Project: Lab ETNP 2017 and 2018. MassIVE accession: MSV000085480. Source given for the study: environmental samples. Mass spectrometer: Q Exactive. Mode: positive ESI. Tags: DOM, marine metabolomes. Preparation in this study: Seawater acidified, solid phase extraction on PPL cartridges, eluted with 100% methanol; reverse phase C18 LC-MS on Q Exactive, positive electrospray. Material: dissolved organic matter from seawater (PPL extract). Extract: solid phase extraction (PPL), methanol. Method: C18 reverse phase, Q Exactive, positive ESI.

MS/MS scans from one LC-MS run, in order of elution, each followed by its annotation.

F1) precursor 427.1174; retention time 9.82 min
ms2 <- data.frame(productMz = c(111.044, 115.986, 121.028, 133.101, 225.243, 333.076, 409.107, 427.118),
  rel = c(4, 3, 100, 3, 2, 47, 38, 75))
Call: Ion formula probably C26H19O6+.
Assigned peaks: 427.118 = precursor | 409.107 = C26H17O5+ | 333.076 = C20H13O5+ | 121.028 = C7H5O2+

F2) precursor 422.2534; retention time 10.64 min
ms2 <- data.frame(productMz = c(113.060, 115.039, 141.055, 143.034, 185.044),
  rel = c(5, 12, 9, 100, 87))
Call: Ion formula probably C23H36NO6+. Another ion of the same compound would help confirm this.
Assigned peaks: 185.044 = C8H9O5+ | 143.034 = C6H7O4+ | 141.055 = C7H9O3+ | 115.039 = C5H7O3+ | 113.060 = C6H9O2+

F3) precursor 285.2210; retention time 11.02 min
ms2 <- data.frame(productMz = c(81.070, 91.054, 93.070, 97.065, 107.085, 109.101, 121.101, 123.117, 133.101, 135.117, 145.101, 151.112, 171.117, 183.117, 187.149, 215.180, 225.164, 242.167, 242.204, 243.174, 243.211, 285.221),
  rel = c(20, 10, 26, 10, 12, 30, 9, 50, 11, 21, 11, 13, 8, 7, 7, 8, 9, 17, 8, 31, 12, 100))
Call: Composition C20H29O+; not identified further.
Assigned peaks: 285.221 = precursor | 243.211 = C18H27+ | 243.174 = C17H23O+ | 242.204 = C18H26+• | 242.167 = C17H22O+• | 225.164 = C17H21+ | 215.180 = C16H23+ | 187.149 = C14H19+ | 183.117 = C14H15+ | 171.117 = C13H15+ | 151.112 = C10H15O+ | 145.101 = C11H13+ | 135.117 = C10H15+ | 133.101 = C10H13+ | 123.117 = C9H15+ | 121.101 = C9H13+ | 109.101 = C8H13+ | 107.085 = C8H11+ | 97.065 = C6H9O+ | 93.070 = C7H9+ | 91.054 = C7H7+ | 81.070 = C6H9+

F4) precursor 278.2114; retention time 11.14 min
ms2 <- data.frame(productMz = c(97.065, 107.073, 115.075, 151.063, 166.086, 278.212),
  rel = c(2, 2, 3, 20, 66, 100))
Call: Best structure, with high confidence: 2-Ethylhexyl 4-(dimethylamino)benzoate, CCCCC(CC)COC(=O)c1ccc(N(C)C)cc1 (C17H27NO2, [M+H]+). Class: Benzene and substituted derivatives.
Candidates for C17H27NO2 [M+H]+, with the chance of each: 2-Ethylhexyl 4-(dimethylamino)benzoate, CCCCC(CC)COC(=O)c1ccc(N(C)C)cc1 (0.92) | none of these (0.08)
Assigned peaks: 278.212 = precursor | 166.086 = C9H12NO2+ (piece *OC(=O)c1ccc(N(C)C)cc1) | 151.063 = C8H9NO2+•
